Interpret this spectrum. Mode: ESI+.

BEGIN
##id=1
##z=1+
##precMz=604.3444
1) MZ = 70.0657, ab = 1000, annotation = C4H8N+
2) MZ = 166.0611, ab = 427, annotation = C7H8N3O2+
3) MZ = 86.0970, ab = 327, annotation = C5H12N+
4) MZ = 279.1356, ab = 324, annotation = C15H15N6+
5) MZ = 229.1545, ab = 216, annotation = C11H21N2O3+
6) MZ = 183.1492, ab = 216, annotation = C10H19N2O+
7) MZ = 211.1441, ab = 169, annotation = C11H19N2O2+
8) MZ = 110.0716, ab = 165, annotation = C5H8N3+
9) MZ = 185.1647, ab = 125, annotation = C10H21N2O+
10) MZ = 136.0758, ab = 98, annotation = C8H10NO+
END
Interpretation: Ion C29H46N7O7+, likely [M+H]+ of C29H45N7O7; structure open. Class: Polypeptides. Retention time: 2.7 min.

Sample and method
Listed for the study as a whole: Botrytis cinerea, Bacillus subtilis
Instrument: Q Exactive HF
Method: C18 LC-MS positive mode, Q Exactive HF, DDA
Title: Botrytis-Bacillus - Interaction
Tags: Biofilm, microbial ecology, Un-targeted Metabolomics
